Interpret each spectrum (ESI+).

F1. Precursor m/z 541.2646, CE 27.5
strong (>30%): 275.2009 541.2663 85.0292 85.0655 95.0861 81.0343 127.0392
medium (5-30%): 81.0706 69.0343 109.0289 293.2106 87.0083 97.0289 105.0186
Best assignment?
Ion formula C27H41O11+; adduct and structure open. (p = 0.91).
Peak formulas, by exact mass: m/z 69.0343 C4H5O+; m/z 81.0343 C5H5O+; m/z 81.0706 C6H9+; m/z 85.0292 C4H5O2+; m/z 85.0655 C5H9O+; m/z 87.0083 C3H3O3+; m/z 95.0861 C7H11+; m/z 97.0289 C5H5O2+; m/z 105.0186 C3H5O4+; m/z 109.0289 C6H5O2+; m/z 127.0392 C6H7O3+; m/z 275.2009 C18H27O2+; m/z 541.2663 C27H41O11+ precursor

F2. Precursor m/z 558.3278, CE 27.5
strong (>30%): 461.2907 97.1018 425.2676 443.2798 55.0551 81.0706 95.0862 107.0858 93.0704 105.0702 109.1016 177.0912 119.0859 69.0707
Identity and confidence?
Ion C28H48NO10+, likely [M+NH4]+ of C28H44O10; structure open. (p = 0.91).
Peak formulas, by exact mass: m/z 55.0551 C4H7+; m/z 69.0707 C5H9+; m/z 81.0706 C6H9+; m/z 93.0704 C7H9+; m/z 95.0862 C7H11+; m/z 97.1018 C7H13+; m/z 105.0702 C8H9+; m/z 107.0858 C8H11+; m/z 109.1016 C8H13+; m/z 119.0859 C9H11+; m/z 177.0912 C11H13O2+; m/z 443.2798 C27H39O5+; m/z 461.2907 C27H41O6+

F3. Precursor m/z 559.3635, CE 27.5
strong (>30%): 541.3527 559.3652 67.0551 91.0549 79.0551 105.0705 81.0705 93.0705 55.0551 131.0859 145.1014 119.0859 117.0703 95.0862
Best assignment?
Ion formula C33H51O7+; adduct and structure open. (p = 0.95).
Peak formulas, by exact mass: m/z 55.0551 C4H7+; m/z 67.0551 C5H7+; m/z 79.0551 C6H7+; m/z 81.0705 C6H9+; m/z 91.0549 C7H7+; m/z 93.0705 C7H9+; m/z 95.0862 C7H11+; m/z 105.0705 C8H9+; m/z 117.0703 C9H9+; m/z 119.0859 C9H11+; m/z 131.0859 C10H11+; m/z 145.1014 C11H13+; m/z 541.3527 C33H49O6+; m/z 559.3652 C33H51O7+ precursor

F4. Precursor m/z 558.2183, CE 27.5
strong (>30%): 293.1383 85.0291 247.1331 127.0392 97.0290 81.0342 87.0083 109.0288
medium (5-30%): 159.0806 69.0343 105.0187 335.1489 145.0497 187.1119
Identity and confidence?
Ion C25H36NO13+, likely [M+NH4]+ of C25H32O13; structure open. (p = 0.95).
Peak formulas, by exact mass: m/z 69.0343 C4H5O+; m/z 81.0342 C5H5O+; m/z 85.0291 C4H5O2+; m/z 87.0083 C3H3O3+; m/z 97.0290 C5H5O2+; m/z 105.0187 C3H5O4+; m/z 109.0288 C6H5O2+; m/z 127.0392 C6H7O3+; m/z 145.0497 C6H9O4+; m/z 159.0806 C11H11O+; m/z 187.1119 C13H15O+; m/z 247.1331 C15H19O3+; m/z 293.1383 C16H21O5+

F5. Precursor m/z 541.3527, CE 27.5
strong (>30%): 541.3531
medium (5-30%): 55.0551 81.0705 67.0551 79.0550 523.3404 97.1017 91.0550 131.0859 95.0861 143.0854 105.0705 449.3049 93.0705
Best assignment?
Ion formula C33H49O6+; adduct and structure open. (p = 0.94).
Peak formulas, by exact mass: m/z 55.0551 C4H7+; m/z 67.0551 C5H7+; m/z 79.0550 C6H7+; m/z 81.0705 C6H9+; m/z 91.0550 C7H7+; m/z 93.0705 C7H9+; m/z 95.0861 C7H11+; m/z 97.1017 C7H13+; m/z 105.0705 C8H9+; m/z 131.0859 C10H11+; m/z 143.0854 C11H11+; m/z 541.3531 C33H49O6+ precursor

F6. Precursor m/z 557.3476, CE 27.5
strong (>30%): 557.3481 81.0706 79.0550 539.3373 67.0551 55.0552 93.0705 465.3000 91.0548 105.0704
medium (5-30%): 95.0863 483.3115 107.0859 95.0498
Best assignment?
Ion formula C33H49O7+; adduct and structure open. (p = 0.93).
Peak formulas, by exact mass: m/z 55.0552 C4H7+; m/z 67.0551 C5H7+; m/z 79.0550 C6H7+; m/z 81.0706 C6H9+; m/z 91.0548 C7H7+; m/z 93.0705 C7H9+; m/z 95.0498 C6H7O+; m/z 95.0863 C7H11+; m/z 105.0704 C8H9+; m/z 107.0859 C8H11+; m/z 465.3000 C30H41O4+; m/z 483.3115 C30H43O5+; m/z 539.3373 C33H47O6+; m/z 557.3481 C33H49O7+ precursor

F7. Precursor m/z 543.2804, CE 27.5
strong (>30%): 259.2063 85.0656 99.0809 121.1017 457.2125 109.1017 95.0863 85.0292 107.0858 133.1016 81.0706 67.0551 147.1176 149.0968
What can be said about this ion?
Ion formula C27H43O11+; adduct and structure open. (p = 0.95).
Peak formulas, by exact mass: m/z 67.0551 C5H7+; m/z 81.0706 C6H9+; m/z 85.0292 C4H5O2+; m/z 85.0656 C5H9O+; m/z 95.0863 C7H11+; m/z 99.0809 C6H11O+; m/z 107.0858 C8H11+; m/z 109.1017 C8H13+; m/z 121.1017 C9H13+; m/z 133.1016 C10H13+; m/z 147.1176 C11H15+; m/z 149.0968 C10H13O+; m/z 259.2063 C18H27O+

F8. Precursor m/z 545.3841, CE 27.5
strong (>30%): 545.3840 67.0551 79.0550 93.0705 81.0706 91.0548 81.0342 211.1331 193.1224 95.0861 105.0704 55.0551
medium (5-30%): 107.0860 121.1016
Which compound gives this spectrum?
Ion formula C33H53O6+; adduct and structure open. (p = 0.94).
Peak formulas, by exact mass: m/z 55.0551 C4H7+; m/z 67.0551 C5H7+; m/z 79.0550 C6H7+; m/z 81.0342 C5H5O+; m/z 81.0706 C6H9+; m/z 91.0548 C7H7+; m/z 93.0705 C7H9+; m/z 95.0861 C7H11+; m/z 105.0704 C8H9+; m/z 107.0860 C8H11+; m/z 121.1016 C9H13+; m/z 193.1224 C12H17O2+; m/z 211.1331 C12H19O3+; m/z 545.3840 C33H53O6+ precursor

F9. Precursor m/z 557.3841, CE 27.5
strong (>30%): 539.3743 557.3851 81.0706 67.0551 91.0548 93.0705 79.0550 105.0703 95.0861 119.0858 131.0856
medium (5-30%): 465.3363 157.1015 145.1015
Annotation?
Ion formula C34H53O6+; adduct and structure open. (p = 1.00).
Peak formulas, by exact mass: m/z 67.0551 C5H7+; m/z 79.0550 C6H7+; m/z 81.0706 C6H9+; m/z 91.0548 C7H7+; m/z 93.0705 C7H9+; m/z 95.0861 C7H11+; m/z 105.0703 C8H9+; m/z 119.0858 C9H11+; m/z 131.0856 C10H11+; m/z 145.1015 C11H13+; m/z 157.1015 C12H13+; m/z 539.3743 C34H51O5+; m/z 557.3851 C34H53O6+ precursor

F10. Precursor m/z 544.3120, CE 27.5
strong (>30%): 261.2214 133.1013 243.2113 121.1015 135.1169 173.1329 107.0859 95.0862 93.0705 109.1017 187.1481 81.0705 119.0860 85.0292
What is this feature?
Ion C27H46NO10+, likely [M+NH4]+ of C27H42O10; structure open. (p = 0.99).
Peak formulas, by exact mass: m/z 81.0705 C6H9+; m/z 85.0292 C4H5O2+; m/z 93.0705 C7H9+; m/z 95.0862 C7H11+; m/z 107.0859 C8H11+; m/z 109.1017 C8H13+; m/z 119.0860 C9H11+; m/z 121.1015 C9H13+; m/z 133.1013 C10H13+; m/z 135.1169 C10H15+; m/z 173.1329 C13H17+; m/z 187.1481 C14H19+; m/z 243.2113 C18H27+; m/z 261.2214 C18H29O+

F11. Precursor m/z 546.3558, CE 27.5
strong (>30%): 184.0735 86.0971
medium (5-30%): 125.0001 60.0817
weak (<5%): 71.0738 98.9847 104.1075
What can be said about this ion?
lysophosphatidylcholine; LPC 20:3; C28H52NO7P; [M+H]+. The chain is known only by its carbons and double bonds.
Peak formulas, by exact mass: m/z 60.0817 C3H10N+; m/z 86.0971 C5H12N+; m/z 125.0001 C2H6O4P+; m/z 184.0735 C5H15NO4P+

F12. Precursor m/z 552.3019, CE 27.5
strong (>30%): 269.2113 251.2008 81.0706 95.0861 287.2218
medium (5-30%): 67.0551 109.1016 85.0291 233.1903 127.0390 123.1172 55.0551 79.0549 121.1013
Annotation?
Ion C25H46NO12+, likely [M+NH4]+ of C25H42O12; structure open. (p = 0.99).
Peak formulas, by exact mass: m/z 55.0551 C4H7+; m/z 67.0551 C5H7+; m/z 79.0549 C6H7+; m/z 81.0706 C6H9+; m/z 85.0291 C4H5O2+; m/z 95.0861 C7H11+; m/z 109.1016 C8H13+; m/z 121.1013 C9H13+; m/z 123.1172 C9H15+; m/z 127.0390 C6H7O3+; m/z 233.1903 C16H25O+; m/z 251.2008 C16H27O2+; m/z 269.2113 C16H29O3+; m/z 287.2218 C16H31O4+

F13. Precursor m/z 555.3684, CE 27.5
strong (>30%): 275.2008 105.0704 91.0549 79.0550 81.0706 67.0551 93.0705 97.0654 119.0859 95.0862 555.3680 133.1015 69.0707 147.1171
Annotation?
Ion formula C34H51O6+; adduct and structure open. (p = 0.98).
Peak formulas, by exact mass: m/z 67.0551 C5H7+; m/z 69.0707 C5H9+; m/z 79.0550 C6H7+; m/z 81.0706 C6H9+; m/z 91.0549 C7H7+; m/z 93.0705 C7H9+; m/z 95.0862 C7H11+; m/z 97.0654 C6H9O+; m/z 105.0704 C8H9+; m/z 119.0859 C9H11+; m/z 133.1015 C10H13+; m/z 147.1171 C11H15+; m/z 275.2008 C18H27O2+; m/z 555.3680 C34H51O6+ precursor

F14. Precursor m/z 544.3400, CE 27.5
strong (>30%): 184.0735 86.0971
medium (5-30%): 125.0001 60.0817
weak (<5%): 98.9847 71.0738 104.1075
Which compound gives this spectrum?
Fragments are those of a lysophosphatidylcholine. Mass fits LPC 20:4, C28H50NO7P, as [M+H]+.
Peak formulas, by exact mass: m/z 60.0817 C3H10N+; m/z 86.0971 C5H12N+; m/z 125.0001 C2H6O4P+; m/z 184.0735 C5H15NO4P+

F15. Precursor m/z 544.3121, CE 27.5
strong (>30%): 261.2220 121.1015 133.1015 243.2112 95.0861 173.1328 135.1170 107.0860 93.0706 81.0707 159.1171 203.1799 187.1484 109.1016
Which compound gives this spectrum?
Ion C27H46NO10+, likely [M+NH4]+ of C27H42O10; structure open. (p = 0.99).
Peak formulas, by exact mass: m/z 81.0707 C6H9+; m/z 93.0706 C7H9+; m/z 95.0861 C7H11+; m/z 107.0860 C8H11+; m/z 109.1016 C8H13+; m/z 121.1015 C9H13+; m/z 133.1015 C10H13+; m/z 135.1170 C10H15+; m/z 159.1171 C12H15+; m/z 173.1328 C13H17+; m/z 187.1484 C14H19+; m/z 203.1799 C15H23+; m/z 243.2112 C18H27+; m/z 261.2220 C18H29O+

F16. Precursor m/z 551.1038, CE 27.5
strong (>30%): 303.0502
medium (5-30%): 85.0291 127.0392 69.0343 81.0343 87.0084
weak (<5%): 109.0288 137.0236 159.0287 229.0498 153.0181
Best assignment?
Neutral formula C24H22O15 ([M+H]+); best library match Quercetin 3-O-malonylglucoside, SMILES O=C(O)CC(=O)OCC1OC(Oc2c(-c3ccc(O)c(O)c3)oc3cc(O)cc(O)c3c2=O)C(O)C(O)C1O. Regioisomers cannot be ruled out by MS2.
Peak formulas, by exact mass: m/z 69.0343 C4H5O+; m/z 81.0343 C5H5O+; m/z 85.0291 C4H5O2+; m/z 87.0084 C3H3O3+; m/z 109.0288 C6H5O2+; m/z 127.0392 C6H7O3+; m/z 137.0236 C7H5O3+; m/z 153.0181 C7H5O4+; m/z 159.0287 C6H7O5+; m/z 229.0498 C13H9O4+; m/z 303.0502 C15H11O7+

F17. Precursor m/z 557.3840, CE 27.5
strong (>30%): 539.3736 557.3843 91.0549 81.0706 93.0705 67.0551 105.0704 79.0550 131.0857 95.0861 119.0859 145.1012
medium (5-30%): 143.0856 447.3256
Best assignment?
Ion formula C34H53O6+; adduct and structure open. (p = 1.00).
Peak formulas, by exact mass: m/z 67.0551 C5H7+; m/z 79.0550 C6H7+; m/z 81.0706 C6H9+; m/z 91.0549 C7H7+; m/z 93.0705 C7H9+; m/z 95.0861 C7H11+; m/z 105.0704 C8H9+; m/z 119.0859 C9H11+; m/z 131.0857 C10H11+; m/z 143.0856 C11H11+; m/z 145.1012 C11H13+; m/z 539.3736 C34H51O5+; m/z 557.3843 C34H53O6+ precursor

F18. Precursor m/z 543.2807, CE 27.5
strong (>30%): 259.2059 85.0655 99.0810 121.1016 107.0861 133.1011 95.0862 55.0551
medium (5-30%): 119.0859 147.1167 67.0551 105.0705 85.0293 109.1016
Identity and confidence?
Ion formula C27H43O11+; adduct and structure open. (p = 0.95).
Peak formulas, by exact mass: m/z 55.0551 C4H7+; m/z 67.0551 C5H7+; m/z 85.0293 C4H5O2+; m/z 85.0655 C5H9O+; m/z 95.0862 C7H11+; m/z 99.0810 C6H11O+; m/z 105.0705 C8H9+; m/z 107.0861 C8H11+; m/z 109.1016 C8H13+; m/z 119.0859 C9H11+; m/z 121.1016 C9H13+; m/z 133.1011 C10H13+; m/z 147.1167 C11H15+; m/z 259.2059 C18H27O+

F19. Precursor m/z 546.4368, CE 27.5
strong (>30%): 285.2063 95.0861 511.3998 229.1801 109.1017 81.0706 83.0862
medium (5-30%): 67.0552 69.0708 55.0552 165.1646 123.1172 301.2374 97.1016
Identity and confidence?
Ion C30H60NO7+, likely [M+NH4]+ of C30H56O7; structure open. (p = 0.99).
Peak formulas, by exact mass: m/z 55.0552 C4H7+; m/z 67.0552 C5H7+; m/z 69.0708 C5H9+; m/z 81.0706 C6H9+; m/z 83.0862 C6H11+; m/z 95.0861 C7H11+; m/z 97.1016 C7H13+; m/z 109.1017 C8H13+; m/z 123.1172 C9H15+; m/z 165.1646 C12H21+; m/z 229.1801 C13H25O3+; m/z 285.2063 C16H29O4+; m/z 301.2374 C17H33O4+; m/z 511.3998 C30H55O6+

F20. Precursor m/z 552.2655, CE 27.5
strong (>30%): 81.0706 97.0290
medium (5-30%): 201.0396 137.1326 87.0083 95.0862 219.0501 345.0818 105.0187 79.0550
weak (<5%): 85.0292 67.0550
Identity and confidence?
Ion C24H42NO13+, likely [M+NH4]+ of C24H38O13; structure open. Class: Fatty Acyls. (p = 0.99).
Peak formulas, by exact mass: m/z 79.0550 C6H7+; m/z 81.0706 C6H9+; m/z 87.0083 C3H3O3+; m/z 95.0862 C7H11+; m/z 97.0290 C5H5O2+; m/z 105.0187 C3H5O4+; m/z 137.1326 C10H17+; m/z 201.0396 C8H9O6+; m/z 219.0501 C8H11O7+

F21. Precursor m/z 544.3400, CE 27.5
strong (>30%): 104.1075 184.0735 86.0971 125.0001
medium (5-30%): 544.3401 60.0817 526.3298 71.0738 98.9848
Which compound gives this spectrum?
Level 3: LPC 20:4 | C28H50NO7P | [M+H]+.
Peak formulas, by exact mass: m/z 60.0817 C3H10N+; m/z 86.0971 C5H12N+; m/z 98.9848 H4O4P+; m/z 104.1075 C5H14NO+; m/z 125.0001 C2H6O4P+; m/z 184.0735 C5H15NO4P+; m/z 526.3298 C28H49NO6P+; m/z 544.3401 C28H51NO7P+ precursor

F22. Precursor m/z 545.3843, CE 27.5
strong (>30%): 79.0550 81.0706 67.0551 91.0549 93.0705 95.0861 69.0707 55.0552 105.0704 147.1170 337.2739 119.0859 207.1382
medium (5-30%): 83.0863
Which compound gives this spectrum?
Ion formula C33H53O6+; adduct and structure open. (p = 0.94).
Peak formulas, by exact mass: m/z 55.0552 C4H7+; m/z 67.0551 C5H7+; m/z 69.0707 C5H9+; m/z 79.0550 C6H7+; m/z 81.0706 C6H9+; m/z 83.0863 C6H11+; m/z 91.0549 C7H7+; m/z 93.0705 C7H9+; m/z 95.0861 C7H11+; m/z 105.0704 C8H9+; m/z 119.0859 C9H11+; m/z 147.1170 C11H15+; m/z 207.1382 C13H19O2+; m/z 337.2739 C21H37O3+

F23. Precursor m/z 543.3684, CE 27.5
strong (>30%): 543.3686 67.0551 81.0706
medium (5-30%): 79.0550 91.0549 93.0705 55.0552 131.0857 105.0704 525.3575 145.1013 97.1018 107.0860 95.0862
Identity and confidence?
Ion formula C33H51O6+; adduct and structure open. (p = 0.98).
Peak formulas, by exact mass: m/z 55.0552 C4H7+; m/z 67.0551 C5H7+; m/z 79.0550 C6H7+; m/z 81.0706 C6H9+; m/z 91.0549 C7H7+; m/z 93.0705 C7H9+; m/z 95.0862 C7H11+; m/z 97.1018 C7H13+; m/z 105.0704 C8H9+; m/z 107.0860 C8H11+; m/z 131.0857 C10H11+; m/z 145.1013 C11H13+; m/z 525.3575 C33H49O5+; m/z 543.3686 C33H51O6+ precursor

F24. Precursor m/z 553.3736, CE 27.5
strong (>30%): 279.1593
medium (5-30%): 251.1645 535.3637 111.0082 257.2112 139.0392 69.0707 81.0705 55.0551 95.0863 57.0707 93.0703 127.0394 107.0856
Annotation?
Tentative composition C31H53O8+. (p = 0.83).
Peak formulas, by exact mass: m/z 55.0551 C4H7+; m/z 57.0707 C4H9+; m/z 69.0707 C5H9+; m/z 81.0705 C6H9+; m/z 93.0703 C7H9+; m/z 95.0863 C7H11+; m/z 107.0856 C8H11+; m/z 111.0082 C5H3O3+; m/z 127.0394 C6H7O3+; m/z 139.0392 C7H7O3+; m/z 251.1645 C15H23O3+; m/z 257.2112 C15H29O3+; m/z 279.1593 C16H23O4+; m/z 535.3637 C31H51O7+

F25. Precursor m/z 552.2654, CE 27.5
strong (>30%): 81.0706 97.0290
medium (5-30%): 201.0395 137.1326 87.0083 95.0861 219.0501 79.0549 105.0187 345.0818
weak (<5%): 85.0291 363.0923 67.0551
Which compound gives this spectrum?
Ion C24H42NO13+, likely [M+NH4]+ of C24H38O13; structure open. (p = 0.99).
Peak formulas, by exact mass: m/z 79.0549 C6H7+; m/z 81.0706 C6H9+; m/z 85.0291 C4H5O2+; m/z 87.0083 C3H3O3+; m/z 95.0861 C7H11+; m/z 97.0290 C5H5O2+; m/z 105.0187 C3H5O4+; m/z 137.1326 C10H17+; m/z 201.0395 C8H9O6+; m/z 219.0501 C8H11O7+; m/z 363.0923 C14H19O11+

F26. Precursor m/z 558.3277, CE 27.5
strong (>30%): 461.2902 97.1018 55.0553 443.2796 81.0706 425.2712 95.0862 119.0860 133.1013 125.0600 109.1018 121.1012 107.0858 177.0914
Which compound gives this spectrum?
Ion C28H48NO10+, likely [M+NH4]+ of C28H44O10; structure open. (p = 0.90).
Peak formulas, by exact mass: m/z 55.0553 C4H7+; m/z 81.0706 C6H9+; m/z 95.0862 C7H11+; m/z 97.1018 C7H13+; m/z 107.0858 C8H11+; m/z 109.1018 C8H13+; m/z 119.0860 C9H11+; m/z 121.1012 C9H13+; m/z 125.0600 C7H9O2+; m/z 133.1013 C10H13+; m/z 177.0914 C11H13O2+; m/z 443.2796 C27H39O5+; m/z 461.2902 C27H41O6+

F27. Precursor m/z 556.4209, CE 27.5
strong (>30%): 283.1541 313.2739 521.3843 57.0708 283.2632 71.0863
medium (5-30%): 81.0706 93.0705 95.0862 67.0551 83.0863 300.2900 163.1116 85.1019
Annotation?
Ion C31H58NO7+, likely [M+NH4]+ of C31H54O7; structure open. (p = 0.92).
Peak formulas, by exact mass: m/z 57.0708 C4H9+; m/z 67.0551 C5H7+; m/z 71.0863 C5H11+; m/z 81.0706 C6H9+; m/z 83.0863 C6H11+; m/z 85.1019 C6H13+; m/z 93.0705 C7H9+; m/z 95.0862 C7H11+; m/z 163.1116 C11H15O+; m/z 283.1541 C15H23O5+; m/z 283.2632 C18H35O2+; m/z 300.2900 C18H38NO2+; m/z 313.2739 C19H37O3+; m/z 521.3843 C31H53O6+

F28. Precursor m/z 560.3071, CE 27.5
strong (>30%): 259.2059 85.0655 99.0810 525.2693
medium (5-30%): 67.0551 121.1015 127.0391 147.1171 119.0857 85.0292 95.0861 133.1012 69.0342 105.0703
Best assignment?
Ion C27H46NO11+, likely [M+NH4]+ of C27H42O11; structure open. (p = 0.99).
Peak formulas, by exact mass: m/z 67.0551 C5H7+; m/z 69.0342 C4H5O+; m/z 85.0292 C4H5O2+; m/z 85.0655 C5H9O+; m/z 95.0861 C7H11+; m/z 99.0810 C6H11O+; m/z 105.0703 C8H9+; m/z 119.0857 C9H11+; m/z 121.1015 C9H13+; m/z 127.0391 C6H7O3+; m/z 133.1012 C10H13+; m/z 147.1171 C11H15+; m/z 259.2059 C18H27O+

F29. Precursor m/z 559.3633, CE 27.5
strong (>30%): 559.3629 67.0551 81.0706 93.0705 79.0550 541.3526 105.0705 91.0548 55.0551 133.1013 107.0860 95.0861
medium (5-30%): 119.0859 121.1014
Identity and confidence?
Ion formula C33H51O7+; adduct and structure open. (p = 0.95).
Peak formulas, by exact mass: m/z 55.0551 C4H7+; m/z 67.0551 C5H7+; m/z 79.0550 C6H7+; m/z 81.0706 C6H9+; m/z 91.0548 C7H7+; m/z 93.0705 C7H9+; m/z 95.0861 C7H11+; m/z 105.0705 C8H9+; m/z 107.0860 C8H11+; m/z 119.0859 C9H11+; m/z 121.1014 C9H13+; m/z 133.1013 C10H13+; m/z 541.3526 C33H49O6+; m/z 559.3629 C33H51O7+ precursor

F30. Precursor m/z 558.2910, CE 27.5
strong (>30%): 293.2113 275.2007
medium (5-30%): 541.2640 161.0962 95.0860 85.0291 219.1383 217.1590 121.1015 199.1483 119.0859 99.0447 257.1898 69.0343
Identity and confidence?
Ion C27H44NO11+, likely [M+NH4]+ of C27H40O11; structure open. (p = 0.98).
Peak formulas, by exact mass: m/z 69.0343 C4H5O+; m/z 85.0291 C4H5O2+; m/z 95.0860 C7H11+; m/z 99.0447 C5H7O2+; m/z 119.0859 C9H11+; m/z 121.1015 C9H13+; m/z 161.0962 C11H13O+; m/z 199.1483 C15H19+; m/z 217.1590 C15H21O+; m/z 219.1383 C14H19O2+; m/z 257.1898 C18H25O+; m/z 275.2007 C18H27O2+; m/z 293.2113 C18H29O3+

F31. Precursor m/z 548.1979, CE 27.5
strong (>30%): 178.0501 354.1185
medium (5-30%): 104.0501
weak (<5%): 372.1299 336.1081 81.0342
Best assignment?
Level 4: C23H34NO14+.
Peak formulas, by exact mass: m/z 81.0342 C5H5O+; m/z 178.0501 C9H8NO3+; m/z 336.1081 C16H18NO7+; m/z 354.1185 C16H20NO8+; m/z 372.1299 C16H22NO9+

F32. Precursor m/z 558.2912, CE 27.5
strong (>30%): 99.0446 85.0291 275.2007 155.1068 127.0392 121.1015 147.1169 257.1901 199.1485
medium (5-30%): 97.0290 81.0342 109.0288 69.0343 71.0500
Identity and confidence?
Ion C27H44NO11+, likely [M+NH4]+ of C27H40O11; structure open. (p = 0.96).
Peak formulas, by exact mass: m/z 69.0343 C4H5O+; m/z 71.0500 C4H7O+; m/z 81.0342 C5H5O+; m/z 85.0291 C4H5O2+; m/z 97.0290 C5H5O2+; m/z 99.0446 C5H7O2+; m/z 109.0288 C6H5O2+; m/z 121.1015 C9H13+; m/z 127.0392 C6H7O3+; m/z 147.1169 C11H15+; m/z 155.1068 C9H15O2+; m/z 199.1485 C15H19+; m/z 257.1901 C18H25O+; m/z 275.2007 C18H27O2+

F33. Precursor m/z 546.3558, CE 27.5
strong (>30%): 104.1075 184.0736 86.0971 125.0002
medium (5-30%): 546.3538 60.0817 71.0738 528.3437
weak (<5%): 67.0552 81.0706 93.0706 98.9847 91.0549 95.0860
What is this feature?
lysophosphatidylcholine; LPC 20:3; C28H52NO7P; [M+H]+. Double-bond position and branching are not determined.
Peak formulas, by exact mass: m/z 60.0817 C3H10N+; m/z 67.0552 C5H7+; m/z 81.0706 C6H9+; m/z 86.0971 C5H12N+; m/z 93.0706 C7H9+; m/z 98.9847 H4O4P+; m/z 104.1075 C5H14NO+; m/z 125.0002 C2H6O4P+; m/z 184.0736 C5H15NO4P+; m/z 546.3538 C28H53NO7P+ precursor

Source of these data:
Source given for the study: Nephrolepis auriculata
Mass spectrometer: Q Exactive
Study: Reference metabolome of Nephrolepis auriculata, several tissues, redundant spectra removed
